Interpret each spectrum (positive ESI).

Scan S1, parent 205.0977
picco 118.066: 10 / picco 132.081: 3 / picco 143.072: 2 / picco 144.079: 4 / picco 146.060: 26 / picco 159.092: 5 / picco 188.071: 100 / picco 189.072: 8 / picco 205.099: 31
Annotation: Putatively Tryptophan (C11H12N2O2, [M+H]+): NC(Cc1c[nH]c2ccccc12)C(=O)O The spectrum does not separate it from O=C(O)CNCc1c[nH]c2ccccc12. Elutes at 132 s.
Assigned peaks: m/z 118.066 C8H8N+ (loss of C3H5NO2); m/z 132.081 C9H10N+ (loss of C2H3NO2); m/z 146.060 C9H8NO+ (loss of C2H5NO); m/z 159.092 C10H11N2+ (loss of CH2O2); m/z 188.071 C11H10NO2+ (loss of NH3); m/z 205.099 C11H13N2O2+ precursor

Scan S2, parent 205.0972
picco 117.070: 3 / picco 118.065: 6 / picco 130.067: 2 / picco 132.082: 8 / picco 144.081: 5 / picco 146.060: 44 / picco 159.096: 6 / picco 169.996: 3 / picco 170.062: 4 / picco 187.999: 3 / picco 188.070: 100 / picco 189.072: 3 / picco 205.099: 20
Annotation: Putatively Tryptophan (C11H12N2O2, [M+H]+): NC(Cc1c[nH]c2ccccc12)C(=O)O The spectrum does not separate it from O=C(O)CNCc1c[nH]c2ccccc12. Elutes at 133 s.
Assigned peaks: m/z 118.065 C8H8N+ (loss of C3H5NO2); m/z 144.081 C10H10N+ (loss of CH3NO2); m/z 146.060 C9H8NO+ (loss of C2H5NO); m/z 205.099 C11H13N2O2+ precursor

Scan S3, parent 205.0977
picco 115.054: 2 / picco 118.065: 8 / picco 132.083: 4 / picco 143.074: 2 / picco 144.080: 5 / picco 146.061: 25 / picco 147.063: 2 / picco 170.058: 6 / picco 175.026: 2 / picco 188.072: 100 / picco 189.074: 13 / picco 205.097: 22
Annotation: Neutral formula C11H12N2O2 ([M+H]+); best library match Tryptophan, SMILES NC(Cc1c[nH]c2ccccc12)C(=O)O. The spectrum does not separate it from O=C(O)CNCc1c[nH]c2ccccc12. (Organoheterocyclic compounds > Indoles and derivatives). Elutes at 134 s.
Assigned peaks: m/z 118.065 C8H8N+ (loss of C3H5NO2); m/z 146.061 C9H8NO+ (loss of C2H5NO); m/z 188.072 C11H10NO2+ (loss of NH3); m/z 205.097 C11H13N2O2+ precursor

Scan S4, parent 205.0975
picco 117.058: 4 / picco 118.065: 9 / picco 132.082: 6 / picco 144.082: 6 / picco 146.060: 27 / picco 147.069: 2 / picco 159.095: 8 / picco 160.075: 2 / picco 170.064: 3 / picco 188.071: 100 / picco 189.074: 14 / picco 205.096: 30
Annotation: Tryptophan, C11H12N2O2, [M+H]+, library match (level 2). SMILES NC(Cc1c[nH]c2ccccc12)C(=O)O Could also be O=C(O)CNCc1c[nH]c2ccccc12. Elutes at 145 s.
Assigned peaks: m/z 118.065 C8H8N+ (loss of C3H5NO2); m/z 132.082 C9H10N+ (loss of C2H3NO2); m/z 144.082 C10H10N+ (loss of CH3NO2); m/z 146.060 C9H8NO+ (loss of C2H5NO); m/z 188.071 C11H10NO2+ (loss of NH3); m/z 205.096 C11H13N2O2+ precursor

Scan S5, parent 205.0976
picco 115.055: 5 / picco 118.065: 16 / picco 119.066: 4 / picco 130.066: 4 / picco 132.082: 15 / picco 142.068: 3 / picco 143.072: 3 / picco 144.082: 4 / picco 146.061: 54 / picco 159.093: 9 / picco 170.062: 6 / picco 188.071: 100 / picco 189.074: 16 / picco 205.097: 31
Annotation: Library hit: Tryptophan; C11H12N2O2; [M+H]+; NC(Cc1c[nH]c2ccccc12)C(=O)O. The spectrum does not separate it from O=C(O)CNCc1c[nH]c2ccccc12. Elutes at 146 s.
Assigned peaks: m/z 115.055 C9H7+ (loss of C2H6N2O2); m/z 118.065 C8H8N+ (loss of C3H5NO2); m/z 130.066 C9H8N+ (loss of C2H5NO2); m/z 144.082 C10H10N+ (loss of CH3NO2); m/z 146.061 C9H8NO+ (loss of C2H5NO); m/z 188.071 C11H10NO2+ (loss of NH3); m/z 205.097 C11H13N2O2+ precursor

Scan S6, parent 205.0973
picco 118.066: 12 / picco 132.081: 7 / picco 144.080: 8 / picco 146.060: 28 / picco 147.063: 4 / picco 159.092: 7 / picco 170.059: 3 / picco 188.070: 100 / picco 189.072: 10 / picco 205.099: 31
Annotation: [M+H]+ of Tryptophan (C11H12N2O2); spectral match. NC(Cc1c[nH]c2ccccc12)C(=O)O The spectrum does not separate it from O=C(O)CNCc1c[nH]c2ccccc12. Compound class: Organoheterocyclic compounds > Indoles and derivatives. Elutes at 148 s.
Assigned peaks: m/z 118.066 C8H8N+ (loss of C3H5NO2); m/z 132.081 C9H10N+ (loss of C2H3NO2); m/z 146.060 C9H8NO+ (loss of C2H5NO); m/z 159.092 C10H11N2+ (loss of CH2O2); m/z 188.070 C11H10NO2+ (loss of NH3); m/z 205.099 C11H13N2O2+ precursor

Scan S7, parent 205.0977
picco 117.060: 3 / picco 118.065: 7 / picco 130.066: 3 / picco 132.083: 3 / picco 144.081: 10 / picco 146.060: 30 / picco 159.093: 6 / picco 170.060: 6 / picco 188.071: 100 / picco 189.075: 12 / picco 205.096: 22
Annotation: [M+H]+, C11H12N2O2, NC(Cc1c[nH]c2ccccc12)C(=O)O, Tryptophan [level 2] The spectrum does not separate it from O=C(O)CNCc1c[nH]c2ccccc12. Elutes at 149 s.
Assigned peaks: m/z 118.065 C8H8N+ (loss of C3H5NO2); m/z 130.066 C9H8N+ (loss of C2H5NO2); m/z 144.081 C10H10N+ (loss of CH3NO2); m/z 146.060 C9H8NO+ (loss of C2H5NO); m/z 170.060 C11H8NO+ (loss of H2O + NH3); m/z 188.071 C11H10NO2+ (loss of NH3); m/z 205.096 C11H13N2O2+ precursor

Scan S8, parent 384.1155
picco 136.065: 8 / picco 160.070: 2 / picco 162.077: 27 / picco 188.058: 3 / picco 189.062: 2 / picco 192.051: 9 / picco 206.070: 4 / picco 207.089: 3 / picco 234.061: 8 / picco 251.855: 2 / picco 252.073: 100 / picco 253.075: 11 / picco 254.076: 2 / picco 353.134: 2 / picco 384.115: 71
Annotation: C14H17N5O8, seen as [M+H]+; assigned to S-N6-succinyladenosine, O=C(O)CC(Nc1ncnc2c1ncn2C1OC(CO)C(O)C1O)C(=O)O. Likely class: Purine nucleosides. Elutes at 175 s.
Assigned peaks: m/z 192.051 C6H10NO6+ (loss of C8H8N4O2); m/z 234.061 C8H12NO7+ (loss of C6H6N4O); m/z 252.073 C9H10N5O4+ from *n1cnc2c(NC(CC(=O)O)C(=O)O)ncnc21; m/z 384.115 C14H18N5O8+ precursor
Structure candidates for C14H17N5O8 [M+H]+, most likely first: S-N6-succinyladenosine, O=C(O)CC(Nc1ncnc2c1ncn2C1OC(CO)C(O)C1O)C(=O)O 93%; something else 7%

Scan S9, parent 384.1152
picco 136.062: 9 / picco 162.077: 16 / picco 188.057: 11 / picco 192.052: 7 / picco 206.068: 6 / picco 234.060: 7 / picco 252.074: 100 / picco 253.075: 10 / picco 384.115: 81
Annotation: Level 2: S-N6-succinyladenosine | C14H17N5O8 | [M+H]+ | O=C(O)CC(Nc1ncnc2c1ncn2C1OC(CO)C(O)C1O)C(=O)O. Elutes at 178 s.
Assigned peaks: m/z 136.062 C5H6N5+ protonated adenine; m/z 162.077 C6H12NO4+; m/z 188.057 C8H6N5O+ (loss of C6H12O7); m/z 192.052 C7H6N5O2+ (loss of C7H12O6); m/z 206.068 C8H8N5O2+ (loss of C6H10O6); m/z 252.074 C9H10N5O4+ from *n1cnc2c(NC(CC(=O)O)C(=O)O)ncnc21; m/z 384.115 C14H18N5O8+ precursor

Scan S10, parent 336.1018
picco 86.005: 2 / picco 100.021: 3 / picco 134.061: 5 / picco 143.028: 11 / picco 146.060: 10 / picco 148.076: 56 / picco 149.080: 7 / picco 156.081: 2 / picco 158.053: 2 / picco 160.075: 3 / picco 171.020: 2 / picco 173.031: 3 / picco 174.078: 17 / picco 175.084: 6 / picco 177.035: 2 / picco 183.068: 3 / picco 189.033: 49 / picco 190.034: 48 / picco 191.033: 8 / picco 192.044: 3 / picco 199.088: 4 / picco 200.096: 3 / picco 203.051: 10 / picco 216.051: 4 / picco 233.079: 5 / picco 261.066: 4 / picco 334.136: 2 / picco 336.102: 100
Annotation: C15H18N3O4S+; most likely C15H17N3O4S as [M+H]+. No structure assigned. Elutes at 199 s.
Assigned peaks: m/z 100.021 C4H6NS+; m/z 134.061 C8H8NO+; m/z 143.028 C5H7N2OS+ (loss of C10H11NO3); m/z 146.060 C9H8NO+ (loss of C6H10N2O3S); m/z 148.076 C9H10NO+ (loss of C6H8N2O3S); m/z 156.081 C11H10N+ (loss of C4H8N2O4S); m/z 160.075 C10H10NO+ (loss of C5H8N2O3S); m/z 174.078 C10H10N2O+•; m/z 189.033 C6H9N2O3S+ (loss of C9H9NO); m/z 191.033 C8H5N3O3+•; m/z 203.051 C10H9N3S+•; m/z 336.102 C15H18N3O4S+ precursor
Structure candidates for C15H17N3O4S [M+H]+, most likely first: O=C(O)CNC(=O)C1CSC(Cc2c[nH]c3ccc(O)cc23)N1 (in silico) 23%; something else 77%

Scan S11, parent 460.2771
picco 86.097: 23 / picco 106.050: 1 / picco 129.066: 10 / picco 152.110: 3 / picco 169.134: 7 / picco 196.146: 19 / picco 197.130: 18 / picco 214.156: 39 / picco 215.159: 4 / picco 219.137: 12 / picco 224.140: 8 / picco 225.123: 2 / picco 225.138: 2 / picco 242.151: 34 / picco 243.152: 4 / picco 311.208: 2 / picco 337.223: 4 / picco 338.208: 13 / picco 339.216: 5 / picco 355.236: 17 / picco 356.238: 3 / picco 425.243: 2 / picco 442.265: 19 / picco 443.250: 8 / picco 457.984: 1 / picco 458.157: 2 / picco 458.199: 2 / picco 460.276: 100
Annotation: C20H38N5O7+; most likely C20H37N5O7 as [M+H]+. No structure assigned. Elutes at 201 s.
Assigned peaks: m/z 86.097 C5H12N+; m/z 129.066 C5H9N2O2+; m/z 169.134 C9H17N2O+; m/z 196.146 C10H18N3O+; m/z 214.156 C10H20N3O2+; m/z 219.137 C12H17N3O+•; m/z 224.140 C11H18N3O2+; m/z 242.151 C11H20N3O3+; m/z 337.223 C16H33O7+ (loss of C4H5N5); m/z 338.208 C17H28N3O4+ (loss of C3H10N2O3); m/z 339.216 C17H29N3O4+•; m/z 443.250 C20H35N4O7+ (loss of NH3); m/z 460.276 C20H38N5O7+ precursor

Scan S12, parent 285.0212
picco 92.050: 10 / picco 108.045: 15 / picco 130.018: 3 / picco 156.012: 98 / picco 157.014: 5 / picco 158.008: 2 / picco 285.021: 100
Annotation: Neutral formula C10H9ClN4O2S ([M+H]+); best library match Sulfachloropyridazine, SMILES Nc1ccc(S(=O)(=O)Nc2ccc(Cl)nn2)cc1. Could also be Sulfaclozine (Nc1ccc(S(=O)(=O)Nc2cncc(Cl)n2)cc1). Elutes at 238 s.
Assigned peaks: m/z 92.050 C6H6N+ (loss of C4H4ClN3O2S); m/z 108.045 C6H6NO+ (loss of C4H4ClN3OS); m/z 130.018 C4H5ClN3+ (loss of C6H5NO2S); m/z 156.012 C6H6NO2S+ (loss of C4H4ClN3); m/z 285.021 C10H10ClN4O2S+ precursor

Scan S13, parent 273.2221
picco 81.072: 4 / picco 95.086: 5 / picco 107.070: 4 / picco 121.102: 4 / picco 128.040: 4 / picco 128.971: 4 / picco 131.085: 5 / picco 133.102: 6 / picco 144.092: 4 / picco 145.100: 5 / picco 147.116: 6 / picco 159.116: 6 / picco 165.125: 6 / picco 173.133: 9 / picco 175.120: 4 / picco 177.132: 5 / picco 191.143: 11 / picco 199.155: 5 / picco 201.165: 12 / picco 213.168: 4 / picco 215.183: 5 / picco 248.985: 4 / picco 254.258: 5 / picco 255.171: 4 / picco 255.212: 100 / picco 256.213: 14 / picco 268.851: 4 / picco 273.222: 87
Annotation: Ion formula C19H29O+; adduct and structure open. Elutes at 325 s.
Assigned peaks: m/z 95.086 C7H11+ (loss of C12H18O); m/z 121.102 C9H13+ (loss of C10H16O); m/z 131.085 C10H11+ (loss of C9H18O); m/z 133.102 C10H13+ (loss of C9H16O); m/z 159.116 C12H15+ (loss of C7H14O); m/z 173.133 C13H17+ (loss of C6H12O); m/z 191.143 C13H19O+ (loss of C6H10); m/z 201.165 C15H21+ (loss of C4H8O); m/z 255.212 C19H27+ (loss of H2O); m/z 273.222 C19H29O+ precursor

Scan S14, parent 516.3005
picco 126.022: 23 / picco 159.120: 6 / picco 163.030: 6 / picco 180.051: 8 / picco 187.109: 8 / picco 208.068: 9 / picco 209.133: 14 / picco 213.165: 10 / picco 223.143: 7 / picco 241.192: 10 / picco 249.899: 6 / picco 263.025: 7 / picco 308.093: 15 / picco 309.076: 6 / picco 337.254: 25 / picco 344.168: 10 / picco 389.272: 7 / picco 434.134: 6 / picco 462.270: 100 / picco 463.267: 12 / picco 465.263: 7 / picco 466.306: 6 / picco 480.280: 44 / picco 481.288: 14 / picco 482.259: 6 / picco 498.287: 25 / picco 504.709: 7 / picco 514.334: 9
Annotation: Ion formula C26H46NO7S+; adduct and structure open. Elutes at 341 s.
Assigned peaks: m/z 126.022 C2H8NO3S+; m/z 159.120 C9H19S+; m/z 180.051 C5H10NO6+; m/z 209.133 C16H17+; m/z 213.165 C16H21+; m/z 337.254 C24H33O+ (loss of C2H13NO6S); m/z 389.272 C21H41O4S+ (loss of C5H5NO3); m/z 462.270 C26H40NO4S+ (loss of 3 H2O); m/z 480.280 C26H42NO5S+ (loss of 2 H2O); m/z 481.288 C26H43NO5S+•; m/z 482.259 C25H40NO6S+ (loss of CH6O)
Structure candidates for C26H45NO7S [M+H]+, most likely first: taurohyocholic acid, CC(CCC(=O)NCCS(=O)(=O)O)C1CCC2C3C(O)C(O)C4CC(O)CCC4(C)C3CCC12C 14%; CC(CCC(=O)NCCS(=O)(=O)O)C1CCC2C3(O)CCC4CC(O)CCC4(C)C3CC(O)C12C 4%; something else 82%

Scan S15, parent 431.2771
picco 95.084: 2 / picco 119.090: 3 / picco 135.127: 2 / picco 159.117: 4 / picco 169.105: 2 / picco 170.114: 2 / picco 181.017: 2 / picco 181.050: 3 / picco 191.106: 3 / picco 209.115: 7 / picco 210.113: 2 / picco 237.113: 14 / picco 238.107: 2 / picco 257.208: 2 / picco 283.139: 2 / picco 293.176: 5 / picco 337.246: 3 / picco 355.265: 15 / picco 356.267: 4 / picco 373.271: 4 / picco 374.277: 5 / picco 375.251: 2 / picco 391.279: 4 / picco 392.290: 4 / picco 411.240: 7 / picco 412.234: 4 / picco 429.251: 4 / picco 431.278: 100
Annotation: Ion formula C24H40NaO5+; adduct and structure open. Elutes at 372 s.
Assigned peaks: m/z 159.117 C12H15+; m/z 181.050 C9H9O4+; m/z 191.106 C10H16NaO2+; m/z 209.115 C10H18NaO3+; m/z 237.113 C13H17O4+ (loss of C11H23NaO); m/z 293.176 C17H25O4+ (loss of C7H15NaO); m/z 355.265 C24H35O2+ (loss of H5NaO3); m/z 375.251 C21H36NaO4+ (loss of C3H4O); m/z 431.278 C24H40NaO5+ precursor

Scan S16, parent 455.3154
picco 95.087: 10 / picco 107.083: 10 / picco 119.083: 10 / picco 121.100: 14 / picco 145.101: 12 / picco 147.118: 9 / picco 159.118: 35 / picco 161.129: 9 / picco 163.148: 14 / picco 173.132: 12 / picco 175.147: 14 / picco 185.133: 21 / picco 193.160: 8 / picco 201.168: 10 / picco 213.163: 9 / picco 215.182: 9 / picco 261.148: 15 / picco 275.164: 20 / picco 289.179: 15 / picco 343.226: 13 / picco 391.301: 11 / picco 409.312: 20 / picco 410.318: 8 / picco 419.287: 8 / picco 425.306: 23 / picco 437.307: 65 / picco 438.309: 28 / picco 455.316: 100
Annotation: Ion formula C29H43O4+; adduct and structure open. Elutes at 388 s.
Assigned peaks: m/z 95.087 C7H11+; m/z 145.101 C11H13+; m/z 147.118 C11H15+; m/z 159.118 C12H15+; m/z 163.148 C12H19+; m/z 173.132 C13H17+; m/z 185.133 C14H17+; m/z 391.301 C28H39O+ (loss of CH2O2 + H2O); m/z 409.312 C28H41O2+ (loss of CH2O2); m/z 425.306 C28H41O3+ (loss of CH2O); m/z 437.307 C29H41O3+ (loss of H2O); m/z 455.316 C29H43O4+ precursor

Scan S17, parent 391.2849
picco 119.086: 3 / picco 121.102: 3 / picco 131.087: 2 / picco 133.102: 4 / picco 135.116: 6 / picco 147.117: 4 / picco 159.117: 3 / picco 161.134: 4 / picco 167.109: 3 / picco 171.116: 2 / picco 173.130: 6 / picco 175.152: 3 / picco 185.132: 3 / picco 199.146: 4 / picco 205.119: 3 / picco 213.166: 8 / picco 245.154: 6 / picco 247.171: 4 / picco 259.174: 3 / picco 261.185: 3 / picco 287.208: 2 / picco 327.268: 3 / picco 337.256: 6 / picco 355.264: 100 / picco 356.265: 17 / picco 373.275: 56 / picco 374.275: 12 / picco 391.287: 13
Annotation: Ion formula C24H39O4+; adduct and structure open. Elutes at 392 s.
Assigned peaks: m/z 147.117 C11H15+; m/z 161.134 C12H17+; m/z 245.154 C16H21O2+ (loss of C8H18O2); m/z 355.264 C24H35O2+ (loss of 2 H2O); m/z 373.275 C24H37O3+ (loss of H2O); m/z 391.287 C24H39O4+ precursor

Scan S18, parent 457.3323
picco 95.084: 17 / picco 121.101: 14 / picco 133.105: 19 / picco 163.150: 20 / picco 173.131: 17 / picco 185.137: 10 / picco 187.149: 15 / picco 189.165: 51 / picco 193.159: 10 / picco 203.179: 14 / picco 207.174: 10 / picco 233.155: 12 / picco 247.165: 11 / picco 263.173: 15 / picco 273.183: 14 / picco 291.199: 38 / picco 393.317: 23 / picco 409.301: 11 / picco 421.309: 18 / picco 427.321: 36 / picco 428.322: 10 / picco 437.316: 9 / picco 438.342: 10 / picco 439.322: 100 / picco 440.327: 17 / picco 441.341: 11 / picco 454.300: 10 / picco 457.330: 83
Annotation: Ion formula C29H45O4+; adduct and structure open. Elutes at 399 s.
Assigned peaks: m/z 121.101 C9H13+; m/z 187.149 C14H19+; m/z 189.165 C14H21+; m/z 193.159 C13H21O+; m/z 233.155 C15H21O2+; m/z 393.317 C28H41O+ (loss of CH2O2 + H2O); m/z 427.321 C28H43O3+ (loss of CH2O); m/z 439.322 C29H43O3+ (loss of H2O); m/z 457.330 C29H45O4+ precursor

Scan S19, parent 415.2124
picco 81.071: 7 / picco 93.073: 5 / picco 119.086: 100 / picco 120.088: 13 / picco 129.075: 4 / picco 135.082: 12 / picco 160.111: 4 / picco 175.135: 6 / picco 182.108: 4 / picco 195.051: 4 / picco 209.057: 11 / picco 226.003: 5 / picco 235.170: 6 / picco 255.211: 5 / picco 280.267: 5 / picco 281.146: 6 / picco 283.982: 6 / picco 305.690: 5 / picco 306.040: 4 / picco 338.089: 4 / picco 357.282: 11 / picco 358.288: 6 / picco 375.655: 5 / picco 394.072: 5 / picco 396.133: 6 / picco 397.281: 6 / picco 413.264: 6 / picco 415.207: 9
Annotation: Ion formula C24H31O6+; adduct and structure open. Elutes at 407 s.
Assigned peaks: m/z 81.071 C6H9+; m/z 119.086 C9H11+; m/z 135.082 C9H11O+; m/z 235.170 C15H23O2+ (loss of C9H8O4); m/z 255.211 C19H27+ (loss of C5H4O6)

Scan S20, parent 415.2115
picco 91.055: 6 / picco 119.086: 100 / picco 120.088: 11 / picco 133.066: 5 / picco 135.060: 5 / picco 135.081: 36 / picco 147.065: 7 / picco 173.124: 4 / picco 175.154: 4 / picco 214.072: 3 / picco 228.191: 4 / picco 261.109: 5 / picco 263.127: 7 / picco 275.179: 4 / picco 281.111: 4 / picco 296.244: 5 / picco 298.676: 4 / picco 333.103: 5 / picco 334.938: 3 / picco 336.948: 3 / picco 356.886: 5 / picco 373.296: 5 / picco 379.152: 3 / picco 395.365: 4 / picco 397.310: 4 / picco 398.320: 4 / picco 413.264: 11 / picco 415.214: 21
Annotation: Ion formula C24H31O6+; adduct and structure open. Elutes at 428 s.
Assigned peaks: m/z 91.055 C7H7+; m/z 119.086 C9H11+; m/z 133.066 C9H9O+; m/z 135.081 C9H11O+; m/z 147.065 C6H11O4+; m/z 415.214 C24H31O6+ precursor

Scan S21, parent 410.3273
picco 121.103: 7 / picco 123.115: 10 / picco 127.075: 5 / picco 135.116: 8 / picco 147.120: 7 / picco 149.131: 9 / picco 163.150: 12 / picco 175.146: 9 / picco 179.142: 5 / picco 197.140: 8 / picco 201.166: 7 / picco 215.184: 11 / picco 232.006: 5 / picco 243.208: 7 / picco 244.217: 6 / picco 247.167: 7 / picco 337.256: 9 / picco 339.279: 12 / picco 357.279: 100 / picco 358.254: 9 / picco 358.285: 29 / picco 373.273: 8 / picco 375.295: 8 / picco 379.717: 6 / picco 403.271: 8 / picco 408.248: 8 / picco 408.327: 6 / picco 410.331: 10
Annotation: Ion formula C24H44NO4+; adduct and structure open. Likely class: Steroids and steroid derivatives. Elutes at 454 s.
Assigned peaks: m/z 127.075 C7H11O2+; m/z 357.279 C24H37O2+ (loss of 2 H2O + NH3)

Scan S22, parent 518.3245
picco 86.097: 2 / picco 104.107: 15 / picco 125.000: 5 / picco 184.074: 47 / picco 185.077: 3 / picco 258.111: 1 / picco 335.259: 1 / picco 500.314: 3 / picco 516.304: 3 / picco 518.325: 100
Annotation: LPC 18:3, C26H48NO7P, [M+H]+; lysophosphatidylcholine by its class-specific fragments. Double-bond position and branching are not determined. Elutes at 454 s.
Assigned peaks: m/z 86.097 C5H12N+; m/z 104.107 C5H14NO+; m/z 125.000 C2H6O4P+; m/z 184.074 C5H15NO4P+; m/z 500.314 C26H47NO6P+ (loss of H2O); m/z 518.325 C26H49NO7P+ precursor

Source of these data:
Sample origin: Mus musculus
Acquired on: Bruker impact HD (Q-TOF)
Study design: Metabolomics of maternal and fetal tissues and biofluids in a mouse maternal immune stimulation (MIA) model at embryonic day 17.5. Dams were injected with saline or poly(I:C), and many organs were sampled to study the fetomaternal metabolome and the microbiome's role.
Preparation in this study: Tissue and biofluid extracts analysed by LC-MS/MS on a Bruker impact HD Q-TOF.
Treatment: saline (vehicle control)
Material: colon
Time: embryonic day 17.5
Project: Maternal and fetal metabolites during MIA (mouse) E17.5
